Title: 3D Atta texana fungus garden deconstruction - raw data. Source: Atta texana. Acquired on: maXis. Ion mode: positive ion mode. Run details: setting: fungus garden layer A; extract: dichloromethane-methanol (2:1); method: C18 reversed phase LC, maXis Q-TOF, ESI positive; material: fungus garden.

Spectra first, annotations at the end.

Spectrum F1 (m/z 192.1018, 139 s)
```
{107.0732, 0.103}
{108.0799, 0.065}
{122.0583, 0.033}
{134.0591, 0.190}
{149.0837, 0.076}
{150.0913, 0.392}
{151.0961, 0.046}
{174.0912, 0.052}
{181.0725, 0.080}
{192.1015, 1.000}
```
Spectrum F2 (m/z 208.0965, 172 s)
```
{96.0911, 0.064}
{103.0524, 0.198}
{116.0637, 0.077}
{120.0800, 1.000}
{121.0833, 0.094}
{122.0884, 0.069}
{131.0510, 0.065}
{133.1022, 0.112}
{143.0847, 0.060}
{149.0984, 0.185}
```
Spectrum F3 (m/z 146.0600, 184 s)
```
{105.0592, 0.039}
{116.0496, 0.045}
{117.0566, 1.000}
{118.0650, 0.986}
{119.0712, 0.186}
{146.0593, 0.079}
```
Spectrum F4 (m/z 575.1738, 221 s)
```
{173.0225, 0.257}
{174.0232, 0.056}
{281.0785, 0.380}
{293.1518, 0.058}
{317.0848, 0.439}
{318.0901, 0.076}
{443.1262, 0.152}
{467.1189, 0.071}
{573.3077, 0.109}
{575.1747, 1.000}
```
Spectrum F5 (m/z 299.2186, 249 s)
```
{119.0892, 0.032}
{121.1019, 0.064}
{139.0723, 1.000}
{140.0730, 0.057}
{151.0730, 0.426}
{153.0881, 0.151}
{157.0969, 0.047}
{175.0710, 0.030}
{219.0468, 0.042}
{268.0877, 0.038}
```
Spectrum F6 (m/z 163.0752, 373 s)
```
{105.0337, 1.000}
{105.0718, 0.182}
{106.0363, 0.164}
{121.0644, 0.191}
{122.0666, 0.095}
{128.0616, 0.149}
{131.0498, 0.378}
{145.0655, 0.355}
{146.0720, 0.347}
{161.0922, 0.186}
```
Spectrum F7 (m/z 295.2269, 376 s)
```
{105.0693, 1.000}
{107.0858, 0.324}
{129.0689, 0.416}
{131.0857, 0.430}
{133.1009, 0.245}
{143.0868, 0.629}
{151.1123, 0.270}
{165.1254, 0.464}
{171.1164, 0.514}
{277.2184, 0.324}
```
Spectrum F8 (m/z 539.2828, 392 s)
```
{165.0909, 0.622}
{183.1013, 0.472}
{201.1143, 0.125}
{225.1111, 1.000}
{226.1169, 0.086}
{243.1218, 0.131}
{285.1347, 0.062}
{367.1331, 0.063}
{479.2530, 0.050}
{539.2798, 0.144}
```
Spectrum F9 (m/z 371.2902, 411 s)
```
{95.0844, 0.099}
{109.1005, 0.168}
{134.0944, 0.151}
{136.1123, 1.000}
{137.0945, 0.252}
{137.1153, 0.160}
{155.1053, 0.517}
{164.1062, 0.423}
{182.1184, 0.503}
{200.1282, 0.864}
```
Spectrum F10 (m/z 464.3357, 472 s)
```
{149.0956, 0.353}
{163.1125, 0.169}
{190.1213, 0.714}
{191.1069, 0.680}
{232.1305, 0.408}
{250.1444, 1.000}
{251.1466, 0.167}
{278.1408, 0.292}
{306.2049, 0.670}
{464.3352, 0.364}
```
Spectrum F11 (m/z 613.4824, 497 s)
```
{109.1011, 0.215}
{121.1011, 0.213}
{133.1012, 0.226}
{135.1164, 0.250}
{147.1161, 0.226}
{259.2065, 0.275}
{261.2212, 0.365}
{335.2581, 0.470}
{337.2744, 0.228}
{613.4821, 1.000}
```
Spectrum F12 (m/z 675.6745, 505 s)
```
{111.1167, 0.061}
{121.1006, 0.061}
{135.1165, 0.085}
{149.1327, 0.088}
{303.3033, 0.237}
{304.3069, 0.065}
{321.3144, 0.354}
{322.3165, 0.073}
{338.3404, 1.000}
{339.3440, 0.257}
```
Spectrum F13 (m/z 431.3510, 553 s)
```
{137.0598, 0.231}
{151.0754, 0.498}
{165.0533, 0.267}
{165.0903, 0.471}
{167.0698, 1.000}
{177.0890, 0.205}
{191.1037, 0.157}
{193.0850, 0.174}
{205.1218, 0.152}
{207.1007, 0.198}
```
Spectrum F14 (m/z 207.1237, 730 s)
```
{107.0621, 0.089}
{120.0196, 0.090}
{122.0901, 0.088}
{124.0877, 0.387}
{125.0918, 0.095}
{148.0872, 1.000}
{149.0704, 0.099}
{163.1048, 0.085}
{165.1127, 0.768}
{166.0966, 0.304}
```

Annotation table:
F1 (192.1018): The ion is C11H14NO2+. Likely class: Pyridines and derivatives.
Peak formulas, by exact mass: 107.0732 C7H9N+•; 108.0799 C7H10N+ (C4H4O2 lost); 134.0591 C8H8NO+ (C3H6O lost); 149.0837 C9H11NO+•; 150.0913 C9H12NO+ (C2H2O lost); 174.0912 C11H12NO+ (H2O lost); 192.1015 C11H14NO2+ (precursor)
F2 (208.0965): C11H14NO3+; most likely C11H13NO3 as [M+H]+. No structure assigned. Likely class: Carboxylic acids and derivatives.
Peak formulas, by exact mass: 120.0800 C8H10N+ (C3H4O3 lost)
Possible structures for C11H13NO3 [M+H]+ (probability): 0.39 N-acetylphenylalanine, CC(=O)NC(Cc1ccccc1)C(=O)O; 0.61 something else
F3 (146.0600): The ion is C9H8NO+. Estimated probability 1.00.
Peak formulas, by exact mass: 116.0496 C8H6N+ (CH2O lost); 117.0566 C8H7N+•; 118.0650 C8H8N+ (CO lost); 146.0593 C9H8NO+ (precursor)
F4 (575.1738): The ion is C26H32NaO13+. Estimated probability 0.92.
Peak formulas, by exact mass: 281.0785 C15H14NaO4+; 293.1518 C18H22NaO2+; 467.1189 C21H23O12+ (C5H9NaO lost); 575.1747 C26H32NaO13+ (precursor)
F5 (299.2186): C13H27N6O2+; most likely C13H26N6O2 as [M+H]+. No structure assigned.
Peak formulas, by exact mass: 121.1019 C9H13+ (C4H14N6O2 lost); 157.0969 C7H13N2O2+ (C6H14N4 lost)
Possible structures for C13H26N6O2 [M+H]+ (probability): 0.42 2-N,4-N-bis(butoxymethyl)-1,3,5-triazine-2,4,6-triamine, CCCCOCNc1nc(N)nc(NCOCCCC)n1; 0.22 2-N,2-N-bis(butoxymethyl)-1,3,5-triazine-2,4,6-triamine, CCCCOCN(COCCCC)c1nc(N)nc(N)n1; 0.36 something else
F6 (163.0752): The ion is C10H11O2+.
Peak formulas, by exact mass: 105.0337 C7H5O+ (C3H6O lost); 121.0644 C8H9O+ (C2H2O lost); 128.0616 C10H8+•; 131.0498 C9H7O+ (CH4O lost); 145.0655 C10H9O+ (H2O lost); 146.0720 C10H10O+•
F7 (295.2269): The ion is C18H31O3+. Estimated probability 0.97.
Peak formulas, by exact mass: 105.0693 C8H9+ (C10H22O3 lost); 107.0858 C8H11+ (C10H20O3 lost); 129.0689 C10H9+ (C8H22O3 lost); 131.0857 C10H11+ (C8H20O3 lost); 133.1009 C10H13+ (C8H18O3 lost); 151.1123 C10H15O+ (C8H16O2 lost)
F8 (539.2828): C26H44NaO10+; most likely C26H44O10 as [M+Na]+. No structure assigned. Likely class: Carboxylic acids and derivatives.
Peak formulas, by exact mass: 165.0909 C10H13O2+; 183.1013 C10H15O3+; 225.1111 C12H17O4+; 243.1218 C12H19O5+; 539.2798 C26H44NaO10+ (precursor)
F9 (371.2902): C20H39N2O4+; most likely C20H35NO4 as [M+NH4]+. No structure assigned. Likely class: Fatty Acyls. Estimated probability 0.96.
Peak formulas, by exact mass: 95.0844 C7H11+; 109.1005 C8H13+; 136.1123 C9H14N+; 164.1062 C10H14NO+; 200.1282 C10H18NO3+ (C10H21NO lost)
F10 (464.3357): The ion is C27H46NO5+. Estimated probability 0.92.
Peak formulas, by exact mass: 149.0956 C10H13O+; 163.1125 C11H15O+; 191.1069 C12H15O2+; 250.1444 C14H20NO3+; 306.2049 C18H28NO3+ (C9H18O2 lost); 464.3352 C27H46NO5+ (precursor)
F11 (613.4824): The ion is C39H65O5+. Likely class: Glycerolipids. Estimated probability 0.99.
Peak formulas, by exact mass: 109.1011 C8H13+; 121.1011 C9H13+; 133.1012 C10H13+; 135.1164 C10H15+; 147.1161 C11H15+; 259.2065 C18H27O+; 261.2212 C18H29O+; 335.2581 C21H35O3+; 337.2744 C21H37O3+; 613.4821 C39H65O5+ (precursor)
F12 (675.6745): The ion is C44H87N2O2+. Likely class: Fatty Acyls.
Peak formulas, by exact mass: 111.1167 C8H15+; 121.1006 C9H13+; 135.1165 C10H15+; 149.1327 C11H17+; 303.3033 C22H39+; 321.3144 C22H41O+; 338.3404 C22H44NO+
F13 (431.3510): Best ion formula, uncertain: C28H47O3+.
Peak formulas, by exact mass: 137.0598 C8H9O2+; 151.0754 C9H11O2+; 165.0903 C10H13O2+; 167.0698 C9H11O3+; 193.0850 C11H13O3+; 205.1218 C13H17O2+; 207.1007 C12H15O3+
F14 (207.1237): The ion is C10H15N4O+. Estimated probability 1.00.
Peak formulas, by exact mass: 124.0877 C6H10N3+ (C4H5NO lost); 148.0872 C8H10N3+ (C2H5NO lost); 149.0704 C8H9N2O+ (C2H6N2 lost); 165.1127 C8H13N4+ (C2H2O lost); 166.0966 C8H12N3O+ (C2H3N lost)
